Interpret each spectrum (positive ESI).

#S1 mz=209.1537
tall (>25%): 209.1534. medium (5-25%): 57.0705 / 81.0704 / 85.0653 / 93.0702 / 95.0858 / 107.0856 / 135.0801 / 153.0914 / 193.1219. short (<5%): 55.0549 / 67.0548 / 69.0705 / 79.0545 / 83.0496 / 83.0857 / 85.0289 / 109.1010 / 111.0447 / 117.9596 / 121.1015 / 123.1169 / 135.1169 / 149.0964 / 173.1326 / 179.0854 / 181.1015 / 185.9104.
The ion is C13H21O2+. Estimated probability 1.00. It comes off at 8.5 min.
Fragment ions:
  55.0549: C4H7+ (C9H14O2 lost)
  57.0705: C4H9+ (C9H12O2 lost)
  67.0548: C5H7+ (C8H14O2 lost)
  69.0705: C5H9+ (C8H12O2 lost)
  79.0545: C6H7+ (C7H14O2 lost)
  81.0704: C6H9+ (C7H12O2 lost)
  83.0496: C5H7O+ (C8H14O lost)
  83.0857: C6H11+ (C7H10O2 lost)
  85.0289: C4H5O2+ (C9H16 lost)
  85.0653: C5H9O+ (C8H12O lost)
  93.0702: C7H9+ (C6H12O2 lost)
  95.0858: C7H11+ (C6H10O2 lost)
  107.0856: C8H11+ (C5H10O2 lost)
  109.1010: C8H13+ (C5H8O2 lost)
  111.0447: C6H7O2+ (C7H14 lost)
  121.1015: C9H13+ (C4H8O2 lost)
  123.1169: C9H15+ (C4H6O2 lost)
  135.0801: C9H11O+ (C4H10O lost)
  135.1169: C10H15+ (C3H6O2 lost)
  149.0964: C10H13O+ (C3H8O lost)
  153.0914: C9H13O2+ (C4H8 lost)
  173.1326: C13H17+ (2 H2O lost)
  193.1219: C12H17O2+ (CH4 lost)
  209.1534: C13H21O2+ precursor

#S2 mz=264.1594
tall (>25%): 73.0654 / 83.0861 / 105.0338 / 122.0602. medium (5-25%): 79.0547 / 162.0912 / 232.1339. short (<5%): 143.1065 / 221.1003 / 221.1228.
Likely formula C15H21NO3 ([M+H]+, ion C15H22NO3+). Estimated probability 0.99. It comes off at 8.5 min.
Fragment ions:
  73.0654: C4H9O+ (C11H13NO2 lost)
  79.0547: C6H7+ (C9H15NO3 lost)
  83.0861: C6H11+ (C9H11NO3 lost)
  105.0338: C7H5O+ (C8H17NO2 lost)
  122.0602: C7H8NO+ (C8H14O2 lost)
  162.0912: C10H12NO+ (C5H10O2 lost)
  232.1339: C14H18NO2+ (CH4O lost)
Candidates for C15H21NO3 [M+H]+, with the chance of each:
  COC(=O)C(C)(C)C(C)(C)NC(=O)c1ccccc1 (in silico) 0.19
  none of these 0.81

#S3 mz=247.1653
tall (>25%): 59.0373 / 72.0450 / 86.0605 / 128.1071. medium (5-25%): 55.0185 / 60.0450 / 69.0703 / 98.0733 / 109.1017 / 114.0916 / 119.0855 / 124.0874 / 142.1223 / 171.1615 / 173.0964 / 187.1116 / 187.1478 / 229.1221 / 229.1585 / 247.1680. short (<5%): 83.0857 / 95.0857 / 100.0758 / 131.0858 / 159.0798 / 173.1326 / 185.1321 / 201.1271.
Likely formula C11H22N2O4 ([M+H]+, ion C11H23N2O4+). Estimated probability 0.98. It comes off at 8.5 min.
Fragment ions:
  55.0185: C3H3O+ (C8H20N2O3 lost)
  60.0450: C2H6NO+ (C9H17NO3 lost)
  69.0703: C5H9+ (C6H14N2O4 lost)
  72.0450: C3H6NO+ (C8H17NO3 lost)
  83.0857: C6H11+ (C5H12N2O4 lost)
  86.0605: C4H8NO+ (C7H15NO3 lost)
  95.0857: C7H11+ (C4H12N2O4 lost)
  109.1017: C8H13+ (C3H10N2O4 lost)
  114.0916: C6H12NO+ (C5H11NO3 lost)
  119.0855: C9H11+ (C2H12N2O4 lost)
  128.1071: C7H14NO+ (C4H9NO3 lost)
  131.0858: C10H11+ (CH12N2O4 lost)
  142.1223: C8H16NO+ (C3H7NO3 lost)
  247.1680: C11H23N2O4+ precursor
Candidates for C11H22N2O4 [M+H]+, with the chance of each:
  NC(=O)CCCCCCCCCCO[N+](=O)[O-] (in silico) 0.10
  none of these 0.90

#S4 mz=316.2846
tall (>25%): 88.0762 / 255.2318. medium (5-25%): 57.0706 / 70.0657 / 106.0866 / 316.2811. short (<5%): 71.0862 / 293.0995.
Likely formula C18H37NO3 ([M+H]+, ion C18H38NO3+). Estimated probability 0.96. It comes off at 8.6 min.
Fragment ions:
  57.0706: C4H9+
  70.0657: C4H8N+
  88.0762: C4H10NO+
  106.0866: C4H12NO2+
  255.2318: C16H31O2+ (C2H7NO lost)
Candidates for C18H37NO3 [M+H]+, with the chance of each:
  N,N-bis(2-hydroxyethyl)tetradecanamide, CCCCCCCCCCCCCC(=O)N(CCO)CCO 0.57
  none of these 0.43

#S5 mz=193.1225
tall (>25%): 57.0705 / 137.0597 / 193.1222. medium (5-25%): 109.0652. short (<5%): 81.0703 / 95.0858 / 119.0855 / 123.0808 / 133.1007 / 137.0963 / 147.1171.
Likely formula C12H16O2 ([M+H]+, ion C12H17O2+). Estimated probability 0.96. It comes off at 8.6 min.
Fragment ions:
  57.0705: C4H9+ (C8H8O2 lost)
  109.0652: C7H9O+ (C5H8O lost)
  137.0597: C8H9O2+ (C4H8 lost)
  193.1222: C12H17O2+ precursor
Candidates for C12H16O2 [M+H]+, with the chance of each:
  3-tert-butyl-4-methoxybenzaldehyde, COc1ccc(C=O)cc1C(C)(C)C 0.10
  5-tert-butyl-2-methoxybenzaldehyde, COc1ccc(C(C)(C)C)cc1C=O 0.05
  none of these 0.85

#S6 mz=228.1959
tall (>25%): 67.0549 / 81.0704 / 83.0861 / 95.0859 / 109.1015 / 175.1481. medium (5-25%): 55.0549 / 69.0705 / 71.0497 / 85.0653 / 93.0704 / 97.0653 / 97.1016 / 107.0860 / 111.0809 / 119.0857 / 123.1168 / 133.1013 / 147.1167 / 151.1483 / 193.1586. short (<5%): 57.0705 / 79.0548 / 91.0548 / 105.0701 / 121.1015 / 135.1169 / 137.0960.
The ion is C13H26NO2+. Estimated probability 1.00. It comes off at 8.7 min.
Fragment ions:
  55.0549: C4H7+ (C9H19NO2 lost)
  57.0705: C4H9+ (C9H17NO2 lost)
  67.0549: C5H7+ (C8H19NO2 lost)
  69.0705: C5H9+ (C8H17NO2 lost)
  71.0497: C4H7O+ (C9H19NO lost)
  81.0704: C6H9+ (C7H17NO2 lost)
  83.0861: C6H11+ (C7H15NO2 lost)
  85.0653: C5H9O+ (C8H17NO lost)
  91.0548: C7H7+ (C6H19NO2 lost)
  93.0704: C7H9+ (C6H17NO2 lost)
  95.0859: C7H11+ (C6H15NO2 lost)
  97.0653: C6H9O+ (C7H17NO lost)
  97.1016: C7H13+ (C6H13NO2 lost)
  105.0701: C8H9+ (C5H17NO2 lost)
  107.0860: C8H11+ (C5H15NO2 lost)
  109.1015: C8H13+ (C5H13NO2 lost)
  111.0809: C7H11O+ (C6H15NO lost)
  119.0857: C9H11+ (C4H15NO2 lost)
  121.1015: C9H13+ (C4H13NO2 lost)
  123.1168: C9H15+ (C4H11NO2 lost)
  133.1013: C10H13+ (C3H13NO2 lost)
  147.1167: C11H15+ (C2H11NO2 lost)
  151.1483: C11H19+ (C2H7NO2 lost)
  175.1481: C13H19+ (2 H2O + NH3 lost)
  193.1586: C13H21O+ (H2O + NH3 lost)

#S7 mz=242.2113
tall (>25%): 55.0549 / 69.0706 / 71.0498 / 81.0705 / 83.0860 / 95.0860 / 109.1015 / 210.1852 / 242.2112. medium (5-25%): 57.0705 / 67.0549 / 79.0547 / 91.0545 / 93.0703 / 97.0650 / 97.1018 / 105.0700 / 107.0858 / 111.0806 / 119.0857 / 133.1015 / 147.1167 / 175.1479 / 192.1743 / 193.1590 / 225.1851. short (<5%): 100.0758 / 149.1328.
The ion is C14H28NO2+. Estimated probability 1.00. It comes off at 8.7 min.
Fragment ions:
  55.0549: C4H7+ (C10H21NO2 lost)
  57.0705: C4H9+ (C10H19NO2 lost)
  67.0549: C5H7+ (C9H21NO2 lost)
  69.0706: C5H9+ (C9H19NO2 lost)
  71.0498: C4H7O+ (C10H21NO lost)
  79.0547: C6H7+ (C8H21NO2 lost)
  81.0705: C6H9+ (C8H19NO2 lost)
  83.0860: C6H11+ (C8H17NO2 lost)
  91.0545: C7H7+ (C7H21NO2 lost)
  93.0703: C7H9+ (C7H19NO2 lost)
  95.0860: C7H11+ (C7H17NO2 lost)
  97.0650: C6H9O+ (C8H19NO lost)
  97.1018: C7H13+ (C7H15NO2 lost)
  100.0758: C5H10NO+ (C9H18O lost)
  105.0700: C8H9+ (C6H19NO2 lost)
  107.0858: C8H11+ (C6H17NO2 lost)
  109.1015: C8H13+ (C6H15NO2 lost)
  111.0806: C7H11O+ (C7H17NO lost)
  119.0857: C9H11+ (C5H17NO2 lost)
  133.1015: C10H13+ (C4H15NO2 lost)
  147.1167: C11H15+ (C3H13NO2 lost)
  149.1328: C11H17+ (C3H11NO2 lost)
  175.1479: C13H19+ (CH9NO2 lost)
  192.1743: C13H22N+ (CH6O2 lost)
  193.1590: C13H21O+ (CH7NO lost)
  210.1852: C13H24NO+ (CH4O lost)
  225.1851: C14H25O2+ (NH3 lost)
  242.2112: C14H28NO2+ precursor

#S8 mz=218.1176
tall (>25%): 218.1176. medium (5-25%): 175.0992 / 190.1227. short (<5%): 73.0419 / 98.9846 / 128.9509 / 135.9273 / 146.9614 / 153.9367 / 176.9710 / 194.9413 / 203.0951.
The ion is C13H16NO2+. Estimated probability 0.98. It comes off at 8.8 min.
Fragment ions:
  175.0992: C11H13NO+•
  190.1227: C12H16NO+ (CO lost)
  203.0951: C12H13NO2+•
  218.1176: C13H16NO2+ precursor
Candidates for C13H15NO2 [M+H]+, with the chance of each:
  7-methoxy-1,2,4-trimethylindole-3-carbaldehyde, COc1ccc(C)c2c(C=O)c(C)n(C)c12 0.06
  5-methoxy-1,2,7-trimethylindole-3-carbaldehyde, COc1cc(C)c2c(c1)c(C=O)c(C)n2C 0.04
  none of these 0.90

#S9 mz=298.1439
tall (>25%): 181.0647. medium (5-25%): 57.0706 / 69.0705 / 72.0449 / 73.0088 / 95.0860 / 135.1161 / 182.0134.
The ion is C18H20NO3+. Estimated probability 0.99. It comes off at 8.8 min.
Fragment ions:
  57.0706: C4H9+
  69.0705: C5H9+
  72.0449: C3H6NO+
  95.0860: C7H11+
  181.0647: C13H9O+ (C5H11NO2 lost)

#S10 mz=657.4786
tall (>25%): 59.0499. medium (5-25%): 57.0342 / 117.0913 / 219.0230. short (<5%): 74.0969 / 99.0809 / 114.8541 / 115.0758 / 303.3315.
C33H68O12, seen as [M+H]+; assigned to PPG (11), CC(O)COC(C)COC(C)COC(C)COC(C)COC(C)COC(C)COC(C)COC(C)COC(C)COC(C)CO. Estimated probability 0.96. It comes off at 8.9 min.
Fragment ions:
  57.0342: C3H5O+
  59.0499: C3H7O+
  117.0913: C6H13O2+
Candidates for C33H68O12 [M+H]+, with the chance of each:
  PPG (11), CC(O)COC(C)COC(C)COC(C)COC(C)COC(C)COC(C)COC(C)COC(C)COC(C)COC(C)CO 0.96
  none of these 0.04

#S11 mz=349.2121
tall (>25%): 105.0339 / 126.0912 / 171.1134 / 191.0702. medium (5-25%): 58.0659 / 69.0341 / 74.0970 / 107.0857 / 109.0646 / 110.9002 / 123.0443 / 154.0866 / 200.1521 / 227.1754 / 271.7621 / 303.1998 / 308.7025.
Likely formula C19H28N2O4 ([M+H]+, ion C19H29N2O4+). Estimated probability 0.95. It comes off at 8.9 min.
Fragment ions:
  58.0659: C3H8N+
  69.0341: C4H5O+
  74.0970: C4H12N+
  105.0339: C7H5O+
  107.0857: C8H11+
  109.0646: C7H9O+
  123.0443: C7H7O2+
  126.0912: C7H12NO+
  154.0866: C8H12NO2+ (C11H17NO2 lost)
  171.1134: C8H15N2O2+ (C11H14O2 lost)
  191.0702: C11H11O3+ (C8H18N2O lost)
  227.1754: C12H23N2O2+ (C7H6O2 lost)

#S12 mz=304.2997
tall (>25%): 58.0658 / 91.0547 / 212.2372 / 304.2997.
[M]+ of C21H38N: Benzododecinium, CCCCCCCCCCCC[N+](C)(C)Cc1ccccc1, or an isomer much like it. Estimated probability 0.97. It comes off at 8.9 min.
Fragment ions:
  58.0658: C3H8N+
  91.0547: C7H7+
  212.2372: C14H30N+ (C7H8 lost)
  304.2997: C21H38N+ precursor
Candidates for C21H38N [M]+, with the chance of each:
  Benzododecinium, CCCCCCCCCCCC[N+](C)(C)Cc1ccccc1 0.97
  none of these 0.03

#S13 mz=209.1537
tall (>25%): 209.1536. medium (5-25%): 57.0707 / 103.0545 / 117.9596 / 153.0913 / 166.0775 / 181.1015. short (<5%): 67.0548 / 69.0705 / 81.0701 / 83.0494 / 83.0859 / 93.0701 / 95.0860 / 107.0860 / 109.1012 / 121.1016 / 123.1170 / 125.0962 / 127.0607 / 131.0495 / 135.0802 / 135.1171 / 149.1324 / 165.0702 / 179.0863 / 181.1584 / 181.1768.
The ion is C13H21O2+. Estimated probability 1.00. It comes off at 9.0 min.
Fragment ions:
  57.0707: C4H9+ (C9H12O2 lost)
  67.0548: C5H7+ (C8H14O2 lost)
  69.0705: C5H9+ (C8H12O2 lost)
  81.0701: C6H9+ (C7H12O2 lost)
  83.0494: C5H7O+ (C8H14O lost)
  83.0859: C6H11+ (C7H10O2 lost)
  93.0701: C7H9+ (C6H12O2 lost)
  95.0860: C7H11+ (C6H10O2 lost)
  103.0545: C8H7+ (C5H14O2 lost)
  107.0860: C8H11+ (C5H10O2 lost)
  109.1012: C8H13+ (C5H8O2 lost)
  121.1016: C9H13+ (C4H8O2 lost)
  123.1170: C9H15+ (C4H6O2 lost)
  125.0962: C8H13O+ (C5H8O lost)
  135.0802: C9H11O+ (C4H10O lost)
  135.1171: C10H15+ (C3H6O2 lost)
  149.1324: C11H17+ (C2H4O2 lost)
  153.0913: C9H13O2+ (C4H8 lost)
  181.1584: C12H21O+ (CO lost)
  209.1536: C13H21O2+ precursor

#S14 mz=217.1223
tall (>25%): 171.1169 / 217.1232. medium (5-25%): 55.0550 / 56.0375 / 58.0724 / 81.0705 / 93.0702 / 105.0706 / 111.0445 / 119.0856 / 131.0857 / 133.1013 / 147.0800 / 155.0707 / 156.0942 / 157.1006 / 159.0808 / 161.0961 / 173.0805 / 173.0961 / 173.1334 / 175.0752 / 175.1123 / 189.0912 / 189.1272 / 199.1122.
The ion is C14H17O2+. Estimated probability 0.99. It comes off at 9.1 min.
Fragment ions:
  55.0550: C4H7+ (C10H10O2 lost)
  81.0705: C6H9+ (C8H8O2 lost)
  93.0702: C7H9+ (C7H8O2 lost)
  105.0706: C8H9+ (C6H8O2 lost)
  111.0445: C6H7O2+ (C8H10 lost)
  119.0856: C9H11+ (C5H6O2 lost)
  131.0857: C10H11+ (C4H6O2 lost)
  133.1013: C10H13+ (C4H4O2 lost)
  147.0800: C10H11O+ (C4H6O lost)
  156.0942: C12H12+•
  159.0808: C11H11O+ (C3H6O lost)
  161.0961: C11H13O+ (C3H4O lost)
  171.1169: C13H15+ (CH2O2 lost)
  173.0961: C12H13O+ (C2H4O lost)
  173.1334: C13H17+ (CO2 lost)
  175.0752: C11H11O2+ (C3H6 lost)
  175.1123: C12H15O+ (C2H2O lost)
  189.0912: C12H13O2+ (C2H4 lost)
  189.1272: C13H17O+ (CO lost)
  199.1122: C14H15O+ (H2O lost)
  217.1232: C14H17O2+ precursor

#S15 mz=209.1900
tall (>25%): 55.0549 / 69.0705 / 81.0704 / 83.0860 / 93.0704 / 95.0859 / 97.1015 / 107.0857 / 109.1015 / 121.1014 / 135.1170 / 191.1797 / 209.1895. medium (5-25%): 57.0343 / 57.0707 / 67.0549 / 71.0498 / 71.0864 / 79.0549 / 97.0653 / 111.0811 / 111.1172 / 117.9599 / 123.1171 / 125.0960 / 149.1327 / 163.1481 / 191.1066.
The ion is C14H25O+. Estimated probability 1.00. It comes off at 9.1 min.
Fragment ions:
  55.0549: C4H7+ (C10H18O lost)
  57.0343: C3H5O+ (C11H20 lost)
  57.0707: C4H9+ (C10H16O lost)
  67.0549: C5H7+ (C9H18O lost)
  69.0705: C5H9+ (C9H16O lost)
  71.0498: C4H7O+ (C10H18 lost)
  71.0864: C5H11+ (C9H14O lost)
  79.0549: C6H7+ (C8H18O lost)
  81.0704: C6H9+ (C8H16O lost)
  83.0860: C6H11+ (C8H14O lost)
  93.0704: C7H9+ (C7H16O lost)
  95.0859: C7H11+ (C7H14O lost)
  97.0653: C6H9O+ (C8H16 lost)
  97.1015: C7H13+ (C7H12O lost)
  107.0857: C8H11+ (C6H14O lost)
  109.1015: C8H13+ (C6H12O lost)
  111.0811: C7H11O+ (C7H14 lost)
  111.1172: C8H15+ (C6H10O lost)
  121.1014: C9H13+ (C5H12O lost)
  123.1171: C9H15+ (C5H10O lost)
  125.0960: C8H13O+ (C6H12 lost)
  135.1170: C10H15+ (C4H10O lost)
  149.1327: C11H17+ (C3H8O lost)
  163.1481: C12H19+ (C2H6O lost)
  191.1797: C14H23+ (H2O lost)
  209.1895: C14H25O+ precursor

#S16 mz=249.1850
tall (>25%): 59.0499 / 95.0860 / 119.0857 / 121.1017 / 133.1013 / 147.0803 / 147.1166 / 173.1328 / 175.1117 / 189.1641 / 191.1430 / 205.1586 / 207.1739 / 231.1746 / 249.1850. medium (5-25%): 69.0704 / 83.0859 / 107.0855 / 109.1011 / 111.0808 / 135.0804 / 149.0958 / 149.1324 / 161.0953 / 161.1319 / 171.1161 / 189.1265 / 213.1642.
The ion is C16H25O2+. Estimated probability 1.00. It comes off at 9.1 min.
Fragment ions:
  59.0499: C3H7O+ (C13H18O lost)
  69.0704: C5H9+ (C11H16O2 lost)
  83.0859: C6H11+ (C10H14O2 lost)
  95.0860: C7H11+ (C9H14O2 lost)
  107.0855: C8H11+ (C8H14O2 lost)
  109.1011: C8H13+ (C8H12O2 lost)
  111.0808: C7H11O+ (C9H14O lost)
  119.0857: C9H11+ (C7H14O2 lost)
  121.1017: C9H13+ (C7H12O2 lost)
  133.1013: C10H13+ (C6H12O2 lost)
  135.0804: C9H11O+ (C7H14O lost)
  147.0803: C10H11O+ (C6H14O lost)
  147.1166: C11H15+ (C5H10O2 lost)
  149.0958: C10H13O+ (C6H12O lost)
  149.1324: C11H17+ (C5H8O2 lost)
  173.1328: C13H17+ (C3H8O2 lost)
  175.1117: C12H15O+ (C4H10O lost)
  189.1641: C14H21+ (C2H4O2 lost)
  191.1430: C13H19O+ (C3H6O lost)
  205.1586: C14H21O+ (C2H4O lost)
  213.1642: C16H21+ (2 H2O lost)
  231.1746: C16H23O+ (H2O lost)
  249.1850: C16H25O2+ precursor

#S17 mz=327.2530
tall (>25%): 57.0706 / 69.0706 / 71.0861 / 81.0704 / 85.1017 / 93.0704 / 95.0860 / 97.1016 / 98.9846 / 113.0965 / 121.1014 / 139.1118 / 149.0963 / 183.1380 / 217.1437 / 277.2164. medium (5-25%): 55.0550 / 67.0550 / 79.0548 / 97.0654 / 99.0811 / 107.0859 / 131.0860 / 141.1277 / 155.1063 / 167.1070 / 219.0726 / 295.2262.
Likely formula C19H34O4 ([M+H]+, ion C19H35O4+). Estimated probability 0.93. It comes off at 9.1 min.
Fragment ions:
  55.0550: C4H7+
  57.0706: C4H9+
  67.0550: C5H7+
  69.0706: C5H9+
  71.0861: C5H11+
  79.0548: C6H7+
  81.0704: C6H9+
  85.1017: C6H13+
  93.0704: C7H9+
  95.0860: C7H11+
  97.0654: C6H9O+
  97.1016: C7H13+
  99.0811: C6H11O+
  107.0859: C8H11+
  113.0965: C7H13O+
  121.1014: C9H13+
  131.0860: C10H11+ (C9H24O4 lost)
  139.1118: C9H15O+ (C10H20O3 lost)
  141.1277: C9H17O+ (C10H18O3 lost)
  149.0963: C10H13O+ (C9H22O3 lost)
  155.1063: C9H15O2+ (C10H20O2 lost)
  167.1070: C10H15O2+ (C9H20O2 lost)
  183.1380: C11H19O2+ (C8H16O2 lost)
  217.1437: C11H21O4+ (C8H14 lost)
  277.2164: C18H29O2+ (CH6O2 lost)

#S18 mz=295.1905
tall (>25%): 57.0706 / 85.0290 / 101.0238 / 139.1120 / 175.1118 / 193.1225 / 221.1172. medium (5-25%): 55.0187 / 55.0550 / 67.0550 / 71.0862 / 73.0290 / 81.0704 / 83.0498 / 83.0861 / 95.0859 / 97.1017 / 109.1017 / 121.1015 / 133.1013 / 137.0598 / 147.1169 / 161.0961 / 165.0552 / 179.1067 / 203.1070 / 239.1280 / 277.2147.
The ion is C17H27O4+. Estimated probability 1.00. It comes off at 9.1 min.
Fragment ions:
  55.0187: C3H3O+
  55.0550: C4H7+
  57.0706: C4H9+
  67.0550: C5H7+
  71.0862: C5H11+
  73.0290: C3H5O2+
  81.0704: C6H9+
  83.0498: C5H7O+
  83.0861: C6H11+
  85.0290: C4H5O2+
  95.0859: C7H11+
  97.1017: C7H13+ (C10H14O4 lost)
  101.0238: C4H5O3+ (C13H22O lost)
  109.1017: C8H13+ (C9H14O4 lost)
  121.1015: C9H13+ (C8H14O4 lost)
  133.1013: C10H13+ (C7H14O4 lost)
  137.0598: C8H9O2+ (C9H18O2 lost)
  139.1120: C9H15O+ (C8H12O3 lost)
  147.1169: C11H15+ (C6H12O4 lost)
  161.0961: C11H13O+ (C6H14O3 lost)
  165.0552: C9H9O3+ (C8H18O lost)
  175.1118: C12H15O+ (C5H12O3 lost)
  179.1067: C11H15O2+ (C6H12O2 lost)
  193.1225: C12H17O2+ (C5H10O2 lost)
  221.1172: C13H17O3+ (C4H10O lost)
  239.1280: C13H19O4+ (C4H8 lost)

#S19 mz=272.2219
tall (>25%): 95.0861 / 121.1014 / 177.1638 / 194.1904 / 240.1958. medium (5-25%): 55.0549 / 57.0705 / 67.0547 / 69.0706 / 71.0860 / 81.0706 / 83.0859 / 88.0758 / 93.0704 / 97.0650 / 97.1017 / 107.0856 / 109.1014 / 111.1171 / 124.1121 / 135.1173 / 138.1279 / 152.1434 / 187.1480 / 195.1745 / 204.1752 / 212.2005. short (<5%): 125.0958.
Likely formula C15H29NO3 ([M+H]+, ion C15H30NO3+). Estimated probability 0.97. It comes off at 9.2 min.
Fragment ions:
  55.0549: C4H7+
  57.0705: C4H9+
  67.0547: C5H7+
  69.0706: C5H9+
  71.0860: C5H11+
  81.0706: C6H9+ (C9H21NO3 lost)
  83.0859: C6H11+ (C9H19NO3 lost)
  88.0758: C4H10NO+ (C11H20O2 lost)
  93.0704: C7H9+ (C8H21NO3 lost)
  95.0861: C7H11+ (C8H19NO3 lost)
  97.0650: C6H9O+ (C9H21NO2 lost)
  97.1017: C7H13+ (C8H17NO3 lost)
  107.0856: C8H11+ (C7H19NO3 lost)
  109.1014: C8H13+ (C7H17NO3 lost)
  111.1171: C8H15+ (C7H15NO3 lost)
  121.1014: C9H13+ (C6H17NO3 lost)
  124.1121: C8H14N+ (C7H16O3 lost)
  125.0958: C8H13O+ (C7H17NO2 lost)
  135.1173: C10H15+ (C5H15NO3 lost)
  138.1279: C9H16N+ (C6H14O3 lost)
  152.1434: C10H18N+ (C5H12O3 lost)
  177.1638: C13H21+ (C2H9NO3 lost)
  187.1480: C14H19+ (CH11NO3 lost)
  194.1904: C13H24N+ (C2H6O3 lost)
  195.1745: C13H23O+ (C2H7NO2 lost)
  204.1752: C14H22N+ (CH8O3 lost)
  240.1958: C14H26NO2+ (CH4O lost)

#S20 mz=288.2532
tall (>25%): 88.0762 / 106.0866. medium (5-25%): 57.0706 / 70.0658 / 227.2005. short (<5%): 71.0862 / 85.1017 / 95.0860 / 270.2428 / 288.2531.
Putatively Lauryl diethanolamide (C16H33NO3, [M+H]+): CCCCCCCCCCCC(=O)N(CCO)CCO Chain, branch and double-bond positions are not determined. It comes off at 9.2 min.
Fragment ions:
  57.0706: C4H9+
  70.0658: C4H8N+
  71.0862: C5H11+
  85.1017: C6H13+
  88.0762: C4H10NO+
  95.0860: C7H11+ (C9H23NO3 lost)
  106.0866: C4H12NO2+ (C12H22O lost)
  227.2005: C14H27O2+ (C2H7NO lost)
  270.2428: C16H32NO2+ (H2O lost)
  288.2531: C16H34NO3+ precursor

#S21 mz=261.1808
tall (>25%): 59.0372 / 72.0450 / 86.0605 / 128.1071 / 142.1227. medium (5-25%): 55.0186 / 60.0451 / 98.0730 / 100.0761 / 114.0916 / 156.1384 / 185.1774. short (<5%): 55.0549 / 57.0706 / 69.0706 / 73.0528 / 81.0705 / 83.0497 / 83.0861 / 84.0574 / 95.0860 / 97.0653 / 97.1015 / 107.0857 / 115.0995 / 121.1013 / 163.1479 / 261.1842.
Likely formula C12H24N2O4 ([M+H]+, ion C12H25N2O4+). Estimated probability 0.90. It comes off at 9.2 min.
Fragment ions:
  55.0186: C3H3O+
  60.0451: C2H6NO+
  69.0706: C5H9+ (C7H16N2O4 lost)
  72.0450: C3H6NO+ (C9H19NO3 lost)
  83.0861: C6H11+ (C6H14N2O4 lost)
  86.0605: C4H8NO+ (C8H17NO3 lost)
  95.0860: C7H11+ (C5H14N2O4 lost)
  97.1015: C7H13+ (C5H12N2O4 lost)
  100.0761: C5H10NO+ (C7H15NO3 lost)
  114.0916: C6H12NO+ (C6H13NO3 lost)
  128.1071: C7H14NO+ (C5H11NO3 lost)
  142.1227: C8H16NO+ (C4H9NO3 lost)
  156.1384: C9H18NO+ (C3H7NO3 lost)
  261.1842: C12H25N2O4+ precursor

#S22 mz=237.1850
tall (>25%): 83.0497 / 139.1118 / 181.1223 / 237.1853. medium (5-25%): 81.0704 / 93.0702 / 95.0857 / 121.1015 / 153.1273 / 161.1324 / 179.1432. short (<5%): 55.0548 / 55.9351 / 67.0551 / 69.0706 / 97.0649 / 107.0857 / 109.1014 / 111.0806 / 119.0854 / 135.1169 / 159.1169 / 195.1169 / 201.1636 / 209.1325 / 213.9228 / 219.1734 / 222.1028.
The ion is C15H25O2+. Estimated probability 1.00. It comes off at 9.3 min.
Fragment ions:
  81.0704: C6H9+ (C9H16O2 lost)
  83.0497: C5H7O+ (C10H18O lost)
  93.0702: C7H9+ (C8H16O2 lost)
  95.0857: C7H11+ (C8H14O2 lost)
  97.0649: C6H9O+ (C9H16O lost)
  121.1015: C9H13+ (C6H12O2 lost)
  139.1118: C9H15O+ (C6H10O lost)
  153.1273: C10H17O+ (C5H8O lost)
  161.1324: C12H17+ (C3H8O2 lost)
  179.1432: C12H19O+ (C3H6O lost)
  181.1223: C11H17O2+ (C4H8 lost)
  237.1853: C15H25O2+ precursor

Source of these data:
Source given for the study: environmental samples
Acquired on: Q Exactive
Sample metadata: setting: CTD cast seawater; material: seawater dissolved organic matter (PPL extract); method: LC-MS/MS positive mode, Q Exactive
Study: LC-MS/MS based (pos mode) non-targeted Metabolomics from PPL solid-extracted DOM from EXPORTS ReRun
Tags: dom, EXPORTS, Marine Metabolomics
